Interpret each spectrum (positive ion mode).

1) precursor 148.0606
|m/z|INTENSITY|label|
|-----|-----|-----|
|148.061|0.02|precursor|
|130.050|0.13|C5H8NO3+ (H2O lost)|
|102.056|0.21|C4H8NO2+ (CH2O2 lost)|
|85.048|0.03||
|85.029|0.02|C4H5O2+ (CH5NO2 lost)|
|84.045|1.00|C4H6NO+ (CH2O2 + H2O lost)|
|56.966|0.04||
|56.050|0.04|C3H6N+ (C2H4O4 lost)|
ID: Neutral formula C5H9NO4 ([M+H]+); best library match glutamic acid, SMILES NC(CCC(=O)O)C(=O)O. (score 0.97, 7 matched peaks). Energy setting: 27.5.

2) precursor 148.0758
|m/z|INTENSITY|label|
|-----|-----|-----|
|148.076|1.00|precursor|
|133.052|0.23|C8H7NO+•|
|131.049|0.12|C9H7O+ (NH3 lost)|
|130.065|0.06|C9H8N+ (H2O lost)|
|130.050|0.11||
|120.081|0.28|C8H10N+ (CO lost)|
|112.076|0.05||
|103.076|0.08||
|103.055|0.26|C8H7+ (CH3NO lost)|
|102.055|0.19||
|85.066|0.08||
|84.045|0.91|C4H6NO+ (C5H4 lost)|
|59.050|0.05|C3H7O+ (C6H3N lost)|
|56.050|0.05|C3H6N+ (C6H4O lost)|
ID: The ion is C9H10NO+. (p = 1.00). Energy setting: 27.5.

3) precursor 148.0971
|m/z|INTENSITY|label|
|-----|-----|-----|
|131.049|0.23||
|130.050|0.13||
|120.053|0.09||
|112.076|0.09|C6H10NO+ (2 H2O lost)|
|103.076|0.12|C5H11O2+ (CH3NO lost)|
|103.055|0.21||
|102.056|0.21|C4H8NO2+ (C2H6O lost)|
|86.097|0.62|C5H12N+ (CH2O3 lost)|
|85.066|0.12|C5H9O+ (CH5NO2 lost)|
|84.045|1.00|C4H6NO+ (C2H8O2 lost)|
|79.055|0.09||
|69.071|0.08|C5H9+ (CH5NO3 lost)|
|67.055|0.08|C5H7+ (CH7NO3 lost)|
|56.966|0.17||
ID: The ion is C6H14NO3+. (p = 0.95). Energy setting: 27.5.

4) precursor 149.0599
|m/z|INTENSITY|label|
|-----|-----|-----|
|149.060|0.16|precursor|
|131.049|0.16|C9H7O+ (H2O lost)|
|121.065|0.22|C8H9O+ (CO lost)|
|121.040|0.05||
|121.029|0.22|C7H5O2+ (C2H4 lost)|
|107.050|0.30|C7H7O+ (C2H2O lost)|
|103.055|1.00|C8H7+ (CH2O2 lost)|
|93.071|0.39|C7H9+ (C2O2 lost)|
|93.034|0.04|C6H5O+ (C3H4O lost)|
|91.055|0.14|C7H7+ (C2H2O2 lost)|
|79.055|0.39|C6H7+ (C3H2O2 lost)|
|65.039|0.12|C5H5+ (C4H4O2 lost)|
|56.966|0.07||
|53.040|0.05|C4H5+ (C5H4O2 lost)|
ID: The ion is C9H9O2+. (p = 1.00). Energy setting: 27.5.

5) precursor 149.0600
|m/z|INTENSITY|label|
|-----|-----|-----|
|149.061|0.17|precursor|
|131.049|1.00|C9H7O+ (H2O lost)|
|121.065|0.23|C8H9O+ (CO lost)|
|121.040|0.16||
|121.029|0.45|C7H5O2+ (C2H4 lost)|
|107.050|0.27|C7H7O+ (C2H2O lost)|
|104.058|0.09||
|103.055|0.89|C8H7+ (CH2O2 lost)|
|93.071|0.22|C7H9+ (C2O2 lost)|
|91.055|0.15|C7H7+ (C2H2O2 lost)|
|85.048|0.09||
|79.055|0.31|C6H7+ (C3H2O2 lost)|
|65.039|0.35|C5H5+ (C4H4O2 lost)|
|56.966|0.12||
ID: The ion is C9H9O2+. (p = 1.00). Energy setting: 27.5.

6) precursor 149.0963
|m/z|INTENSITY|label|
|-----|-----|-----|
|149.096|0.80|precursor|
|131.086|0.27|C10H11+ (H2O lost)|
|121.101|0.21|C9H13+ (CO lost)|
|121.065|1.00|C8H9O+ (C2H4 lost)|
|121.029|0.30||
|107.086|0.17|C8H11+ (C2H2O lost)|
|107.050|0.65|C7H7O+ (C3H6 lost)|
|105.070|0.23|C8H9+ (C2H4O lost)|
|93.071|0.49|C7H9+ (C3H4O lost)|
|91.055|0.45|C7H7+ (C3H6O lost)|
|89.039|0.11|C7H5+ (C3H8O lost)|
|79.055|0.27|C6H7+ (C4H6O lost)|
|69.034|0.14|C4H5O+ (C6H8 lost)|
|65.039|0.24|C5H5+ (C5H8O lost)|
ID: The ion is C10H13O+. (p = 1.00). Energy setting: 27.5.

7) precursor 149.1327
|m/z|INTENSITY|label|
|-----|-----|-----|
|149.133|0.55|precursor|
|121.102|0.36|C9H13+ (C2H4 lost)|
|121.040|0.06||
|121.029|0.15||
|107.086|0.77|C8H11+ (C3H6 lost)|
|105.070|0.08|C8H9+ (C3H8 lost)|
|95.086|0.06|C7H11+ (C4H6 lost)|
|93.071|1.00|C7H9+ (C4H8 lost)|
|91.055|0.21|C7H7+ (C4H10 lost)|
|81.071|0.36|C6H9+ (C5H8 lost)|
|79.055|0.25|C6H7+ (C5H10 lost)|
|69.071|0.18|C5H9+ (C6H8 lost)|
|65.039|0.12|C5H5+ (C6H12 lost)|
|55.055|0.12|C4H7+ (C7H10 lost)|
ID: The ion is C11H17+. (p = 1.00). Energy setting: 27.5.

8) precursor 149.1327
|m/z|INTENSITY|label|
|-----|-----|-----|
|149.133|0.38|precursor|
|121.102|0.63|C9H13+ (C2H4 lost)|
|121.040|0.15||
|121.029|0.53||
|119.086|0.08|C9H11+ (C2H6 lost)|
|107.086|1.00|C8H11+ (C3H6 lost)|
|105.070|0.29|C8H9+ (C3H8 lost)|
|93.071|0.54|C7H9+ (C4H8 lost)|
|93.034|0.08||
|91.055|0.27|C7H7+ (C4H10 lost)|
|81.071|0.10|C6H9+ (C5H8 lost)|
|79.055|0.21|C6H7+ (C5H10 lost)|
|69.071|0.18|C5H9+ (C6H8 lost)|
|65.039|0.41|C5H5+ (C6H12 lost)|
ID: The ion is C11H17+. (p = 1.00). Energy setting: 27.5.

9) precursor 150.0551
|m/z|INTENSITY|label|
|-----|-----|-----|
|150.055|1.00|precursor|
|133.052|0.71|C8H7NO+•|
|132.045|0.08|C8H6NO+ (H2O lost)|
|123.044|0.04|C7H7O2+ (HCN lost)|
|122.060|0.08|C7H8NO+ (CO lost)|
|107.050|0.14|C7H7O+ (HNCO lost)|
|105.058|0.03||
|105.045|0.02||
|104.050|0.08|C7H6N+ (CH2O2 lost)|
|95.050|0.12|C6H7O+ (C2HNO lost)|
|94.066|0.04|C6H8N+ (C2O2 lost)|
|79.055|0.05|C6H7+ (C2HNO2 lost)|
|53.040|0.03|C4H5+ (C4H3NO2 lost)|
ID: The ion is C8H8NO2+. (p = 1.00). Energy setting: 27.5.

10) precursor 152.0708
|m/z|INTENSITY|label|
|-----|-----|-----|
|152.071|0.03|precursor|
|134.060|1.00|C8H8NO+ (H2O lost)|
|116.050|0.08|C8H6N+ (2 H2O lost)|
|106.066|0.10|C7H8N+ (CH2O2 lost)|
|91.055|0.06|C7H7+ (CH3NO2 lost)|
|79.055|0.03||
ID: Likely formula C8H9NO2 ([M+H]+, ion C8H10NO2+). (p = 0.80). Energy setting: 27.5.

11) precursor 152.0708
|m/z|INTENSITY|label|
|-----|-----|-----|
|152.070|0.32|precursor|
|135.068|1.00|C8H9NO+•|
|134.060|0.27|C8H8NO+ (H2O lost)|
|120.057|0.09||
|120.045|0.04|C7H6NO+ (CH4O lost)|
|118.065|0.07||
|108.058|0.05||
|107.050|0.31|C7H7O+ (CH3NO lost)|
|106.066|0.12|C7H8N+ (CH2O2 lost)|
|95.050|0.14|C6H7O+ (C2H3NO lost)|
|94.042|0.04||
|91.055|0.03||
|79.055|0.08|C6H7+ (C2H3NO2 lost)|
|58.030|0.23|C2H4NO+ (C6H6O lost)|
ID: The ion is C8H10NO2+. (p = 1.00). Energy setting: 27.5.

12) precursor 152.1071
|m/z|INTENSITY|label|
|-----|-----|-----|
|152.107|0.03|precursor|
|135.030|0.05||
|121.065|1.00|C8H9O+ (CH5N lost)|
|110.035|0.02||
|103.055|0.06|C8H7+ (CH7NO lost)|
|93.071|0.09|C7H9+ (C2H5NO lost)|
|91.055|0.05|C7H7+ (C2H7NO lost)|
ID: The ion is C9H14NO+. (p = 1.00). Energy setting: 27.5.

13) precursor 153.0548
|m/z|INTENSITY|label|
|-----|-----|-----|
|153.055|0.05|precursor|
|135.044|0.39|C8H7O2+ (H2O lost)|
|125.060|0.03||
|111.044|0.04|C6H7O2+ (C2H2O lost)|
|107.050|1.00|C7H7O+ (CH2O2 lost)|
|95.050|0.05|C6H7O+ (C2H2O2 lost)|
|93.034|0.03||
|79.055|0.03||
|65.039|0.03||
ID: Likely formula C8H8O3 ([M+H]+, ion C8H9O3+). (p = 0.93). Energy setting: 27.5.

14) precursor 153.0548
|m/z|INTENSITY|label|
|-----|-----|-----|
|153.055|0.03|precursor|
|135.044|0.38|C8H7O2+ (H2O lost)|
|107.050|1.00|C7H7O+ (CH2O2 lost)|
|95.050|0.05|C6H7O+ (C2H2O2 lost)|
ID: Likely formula C8H8O3 ([M+H]+, ion C8H9O3+). (p = 0.86). Energy setting: 27.5.
Ranked candidates for C8H8O3 [M+H]+: 0.13 2,4'-dihydroxyacetophenone, O=C(CO)c1ccc(O)cc1; 0.04 2',4'-dihydroxyacetophenone, CC(=O)c1ccc(O)cc1O; 0.83 other

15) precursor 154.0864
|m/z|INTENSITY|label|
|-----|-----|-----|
|154.086|1.00|precursor|
|139.063|0.04|C7H9NO2+•|
|126.092|0.04|C7H12NO+ (CO lost)|
|113.964|0.02||
|111.068|0.03||
|110.061|0.03|C6H8NO+ (C2H4O lost)|
|109.065|0.04|C7H9O+ (CH3NO lost)|
|108.081|0.02|C7H10N+ (CH2O2 lost)|
|98.061|0.02|C5H8NO+ (C3H4O lost)|
|97.053|0.02||
|83.074|0.02||
|81.071|0.06|C6H9+ (C2H3NO2 lost)|
|72.938|0.02||
|55.055|0.04|C4H7+ (C4H5NO2 lost)|
ID: Likely formula C8H11NO2 ([M+H]+, ion C8H12NO2+). (p = 0.85). Energy setting: 27.5.

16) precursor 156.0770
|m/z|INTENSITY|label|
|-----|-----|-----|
|156.077|0.12|precursor|
|110.072|1.00|C5H8N3+ histidine immonium|
|95.061|0.07|C5H7N2+ (CH3NO2 lost)|
|93.045|0.07|C5H5N2+ (CH5NO2 lost)|
|83.061|0.08|C4H7N2+ (*Cc1c[nH]cn1)|
ID: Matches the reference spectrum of histidine. Formula C6H9N3O2, ion [M+H]+, structure NC(Cc1c[nH]cn1)C(=O)O. A positional isomer or stereoisomer could give the same spectrum. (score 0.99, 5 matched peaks). Energy setting: 27.5.

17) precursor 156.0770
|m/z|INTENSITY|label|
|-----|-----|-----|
|156.077|0.12|precursor|
|142.035|0.03||
|119.019|0.04||
|110.072|1.00|C5H8N3+ histidine immonium|
|101.009|0.02||
|98.097|0.04||
|95.061|0.07|C5H7N2+ (CH3NO2 lost)|
|93.045|0.07|C5H5N2+ (CH5NO2 lost)|
|83.061|0.09|C4H7N2+ (*Cc1c[nH]cn1)|
|82.053|0.02||
ID: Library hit: histidine; C6H9N3O2; [M+H]+; C(c1c[nH]cn1)C(N)C(=O)O. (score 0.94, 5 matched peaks). Energy setting: 27.5.

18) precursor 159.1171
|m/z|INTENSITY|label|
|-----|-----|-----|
|159.117|1.00|precursor|
|144.094|0.17|C11H12+•|
|141.018|0.19||
|131.086|0.70|C10H11+ (C2H4 lost)|
|130.078|0.16|C10H10+•|
|129.070|0.13|C10H9+ (C2H6 lost)|
|119.086|0.08|C9H11+ (C3H4 lost)|
|117.960|0.11||
|117.070|0.29|C9H9+ (C3H6 lost)|
|115.055|0.04|C9H7+ (C3H8 lost)|
|113.024|0.06||
|105.070|0.14|C8H9+ (C4H6 lost)|
|91.055|0.12|C7H7+ (C5H8 lost)|
|76.934|0.09||
ID: The ion is C12H15+. (p = 0.99). Energy setting: 27.5.

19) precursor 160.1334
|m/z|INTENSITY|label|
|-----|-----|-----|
|160.134|0.19|precursor|
|142.123|1.00|C8H16NO+ (H2O lost)|
|133.065|0.07||
|118.066|0.04||
|115.055|0.04||
|114.092|0.04||
|105.070|0.14||
|103.055|0.03||
|100.076|0.04|C5H10NO+ (C3H8O lost)|
|87.045|0.07|C4H7O2+ (C4H11N lost)|
|86.061|0.72|C4H8NO+ (C4H10O lost)|
|74.097|0.33|C4H12N+ (C4H6O2 lost)|
|72.082|0.07|C4H10N+ (C4H8O2 lost)|
|57.071|0.23|C4H9+ (C4H9NO2 lost)|
ID: The ion is C8H18NO2+. (p = 1.00). Energy setting: 27.5.

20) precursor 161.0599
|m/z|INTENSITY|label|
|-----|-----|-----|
|161.060|0.16|precursor|
|143.061|0.07||
|133.065|0.57|C9H9O+ (CO lost)|
|131.049|0.05|C9H7O+ (CH2O lost)|
|119.086|0.05||
|118.042|0.15|C8H6O+•|
|115.055|0.25|C9H7+ (CH2O2 lost)|
|105.070|1.00|C8H9+ (C2O2 lost)|
|103.055|0.23|C8H7+ (C2H2O2 lost)|
|91.055|0.04|C7H7+ (C3H2O2 lost)|
|90.047|0.03||
|79.055|0.18|C6H7+ (C4H2O2 lost)|
|55.019|0.05|C3H3O+ (C7H6O lost)|
|53.039|0.03||
ID: The ion is C10H9O2+. (p = 1.00). Energy setting: 27.5.
Ranked candidates for C10H8O2 [M+H]+: 0.09 Viburtinal, Cc1cocc2c(C=O)ccc1-2; 0.04 3-methyl-1-benzofuran-7-carbaldehyde, Cc1coc2c(C=O)cccc12; 0.87 other

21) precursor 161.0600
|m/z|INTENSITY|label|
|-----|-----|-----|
|161.060|0.17|precursor|
|143.061|0.06||
|133.101|0.04||
|133.065|0.55|C9H9O+ (CO lost)|
|131.050|0.04|C9H7O+ (CH2O lost)|
|119.086|0.04||
|118.042|0.16|C8H6O+•|
|115.055|0.27|C9H7+ (CH2O2 lost)|
|105.070|1.00|C8H9+ (C2O2 lost)|
|103.055|0.21|C8H7+ (C2H2O2 lost)|
|91.055|0.07|C7H7+ (C3H2O2 lost)|
|79.055|0.17|C6H7+ (C4H2O2 lost)|
|55.019|0.04|C3H3O+ (C7H6O lost)|
|53.039|0.02||
ID: The ion is C10H9O2+. (p = 1.00). Energy setting: 27.5.
Ranked candidates for C10H8O2 [M+H]+: 0.09 Viburtinal, Cc1cocc2c(C=O)ccc1-2; 0.04 3-methyl-1-benzofuran-7-carbaldehyde, Cc1coc2c(C=O)cccc12; 0.87 other

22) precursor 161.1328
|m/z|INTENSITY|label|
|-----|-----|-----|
|161.133|0.57|precursor|
|133.101|0.27|C10H13+ (C2H4 lost)|
|133.065|0.15||
|119.086|0.56|C9H11+ (C3H6 lost)|
|117.070|0.06|C9H9+ (C3H8 lost)|
|115.055|0.10||
|105.070|1.00|C8H9+ (C4H8 lost)|
|103.055|0.05|C8H7+ (C4H10 lost)|
|93.071|0.13|C7H9+ (C5H8 lost)|
|91.055|0.20|C7H7+ (C5H10 lost)|
|81.071|0.27|C6H9+ (C6H8 lost)|
|79.055|0.10|C6H7+ (C6H10 lost)|
|69.071|0.05|C5H9+ (C7H8 lost)|
|67.055|0.05|C5H7+ (C7H10 lost)|
ID: The ion is C12H17+. (p = 0.99). Energy setting: 27.5.

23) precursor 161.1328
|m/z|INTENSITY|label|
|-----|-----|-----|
|161.133|0.46|precursor|
|133.101|0.27|C10H13+ (C2H4 lost)|
|133.065|0.20||
|133.029|0.08||
|119.086|0.39|C9H11+ (C3H6 lost)|
|115.055|0.11||
|105.070|1.00|C8H9+ (C4H8 lost)|
|105.034|0.06||
|103.055|0.08|C8H7+ (C4H10 lost)|
|93.070|0.12|C7H9+ (C5H8 lost)|
|91.055|0.19|C7H7+ (C5H10 lost)|
|81.071|0.23|C6H9+ (C6H8 lost)|
|79.055|0.12|C6H7+ (C6H10 lost)|
|67.055|0.09|C5H7+ (C7H10 lost)|
ID: The ion is C12H17+. (p = 1.00). Energy setting: 27.5.
Ranked candidates for C12H18O [M+H-H2O]+: 0.13 1-ethenyl-2-methyl-5-prop-1-en-2-ylcyclohex-2-en-1-ol, C=CC1(O)CC(C(=C)C)CC=C1C; 0.07 CC1(C)C2CC=C(C3(O)CC3)C1C2; 0.04 3-(6,6-dimethyl-2-bicyclo[3.1.1]hept-2-enyl)prop-2-en-1-ol, CC1(C)C2CC=C(C=CCO)C1C2; 0.03 4,7-dimethyl-2,3,4,4a,5,6-hexahydronaphthalen-2-ol, CC1=CC2=CC(O)CC(C)C2CC1; 0.73 other

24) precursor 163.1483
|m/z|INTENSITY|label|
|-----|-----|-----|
|163.148|0.75|precursor|
|135.117|0.12|C10H15+ (C2H4 lost)|
|135.044|0.26||
|133.029|0.23||
|131.049|0.19||
|121.102|0.28|C9H13+ (C3H6 lost)|
|107.086|1.00|C8H11+ (C4H8 lost)|
|103.055|0.14||
|95.086|0.23|C7H11+ (C5H8 lost)|
|93.071|0.32|C7H9+ (C5H10 lost)|
|91.055|0.10|C7H7+ (C5H12 lost)|
|81.071|0.45|C6H9+ (C6H10 lost)|
|79.055|0.27|C6H7+ (C6H12 lost)|
|69.071|0.17|C5H9+ (C7H10 lost)|
ID: The ion is C12H19+. (p = 1.00). Energy setting: 27.5.

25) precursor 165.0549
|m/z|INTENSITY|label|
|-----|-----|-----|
|165.055|0.02|precursor|
|147.044|1.00|C9H7O2+ (H2O lost)|
|142.035|0.02||
|119.086|0.02||
|119.049|0.40|C8H7O+ (CH2O2 lost)|
|119.020|0.02||
|91.055|0.19|C7H7+ (C2H2O3 lost)|
ID: [M+H]+ of p-coumaric acid (C9H8O3); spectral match. O=C(O)C=Cc1ccc(O)cc1 Could also be 3-hydroxycinnamic acid (O=C(O)C=Cc1cccc(O)c1). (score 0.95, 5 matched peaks). Energy setting: 27.5.

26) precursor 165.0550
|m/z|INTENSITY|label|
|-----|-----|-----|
|165.055|0.02|precursor|
|147.044|1.00|C9H7O2+ (H2O lost)|
|142.035|0.03||
|137.096|0.02||
|119.086|0.02||
|119.050|0.43|C8H7O+ (CH2O2 lost)|
|119.019|0.03||
|105.070|0.02||
|95.050|0.02|C6H7O+ (C3H2O2 lost)|
|91.055|0.19|C7H7+ (C2H2O3 lost)|
ID: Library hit: p-coumaric acid; C9H8O3; [M+H]+; O=C(O)C=Cc1ccc(O)cc1. Could also be 3-hydroxycinnamic acid (O=C(O)C=Cc1cccc(O)c1). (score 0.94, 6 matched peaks). Energy setting: 27.5.

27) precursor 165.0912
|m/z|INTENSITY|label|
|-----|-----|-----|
|165.091|1.00|precursor|
|147.044|0.21||
|142.035|0.21||
|137.096|0.35|C9H13O+ (CO lost)|
|137.030|0.06||
|122.073|0.09|C8H10O+•|
|119.086|0.11|C9H11+ (CH2O2 lost)|
|119.050|0.10|C8H7O+ (C2H6O lost)|
|119.019|0.22||
|109.102|0.16|C8H13+ (C2O2 lost)|
|101.009|0.06||
|91.055|0.09|C7H7+ (C3H6O2 lost)|
|81.071|0.06|C6H9+ (C4H4O2 lost)|
|67.055|0.13|C5H7+ (C5H6O2 lost)|
ID: The ion is C10H13O2+. (p = 1.00). Energy setting: 27.5.

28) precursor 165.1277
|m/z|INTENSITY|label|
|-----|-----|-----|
|165.128|0.92|precursor|
|147.117|1.00|C11H15+ (H2O lost)|
|147.044|0.46||
|142.035|0.33||
|121.102|0.62|C9H13+ (C2H4O lost)|
|119.086|0.53|C9H11+ (C2H6O lost)|
|119.019|0.33||
|107.086|0.23|C8H11+ (C3H6O lost)|
|105.070|0.62|C8H9+ (C3H8O lost)|
|93.071|0.43|C7H9+ (C4H8O lost)|
|91.055|0.46|C7H7+ (C4H10O lost)|
|81.071|0.73|C6H9+ (C5H8O lost)|
|79.055|0.32|C6H7+ (C5H10O lost)|
|67.055|0.35|C5H7+ (C6H10O lost)|
ID: The ion is C11H17O+. (p = 1.00). Energy setting: 27.5.

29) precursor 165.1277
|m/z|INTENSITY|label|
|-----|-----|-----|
|165.128|0.65|precursor|
|147.117|0.10|C11H15+ (H2O lost)|
|147.044|0.21||
|142.035|0.10||
|119.050|0.08||
|119.019|0.08||
|109.065|0.21|C7H9O+ (C4H8 lost)|
|107.086|0.10|C8H11+ (C3H6O lost)|
|95.086|0.04|C7H11+ (C4H6O lost)|
|95.050|1.00|C6H7O+ (C5H10 lost)|
|91.055|0.07|C7H7+ (C4H10O lost)|
|81.071|0.06|C6H9+ (C5H8O lost)|
|67.055|0.04|C5H7+ (C6H10O lost)|
|55.055|0.04|C4H7+ (C7H10O lost)|
ID: The ion is C11H17O+. (p = 1.00). Energy setting: 27.5.

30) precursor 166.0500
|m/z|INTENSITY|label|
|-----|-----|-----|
|166.050|0.17|precursor|
|148.038|0.06||
|143.036|0.05||
|142.967|0.12||
|133.029|0.03||
|121.065|0.04||
|121.029|0.98|C7H5O2+ (CH3NO lost)|
|120.081|0.18||
|120.020|0.05||
|95.050|0.07|C6H7O+ (C2HNO2 lost)|
|90.019|0.04||
|83.930|0.04||
|72.009|1.00|C2H2NO2+ (C6H6O lost)|
|65.039|0.02||
ID: Likely formula C8H7NO3 ([M+H]+, ion C8H8NO3+). (p = 0.95). Energy setting: 27.5.

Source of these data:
Study organism: Zanthoxylum armatum
MS platform: Q Exactive
Project: Reference metabolome of Zanthoxylum armatum, several tissues, redundant spectra removed
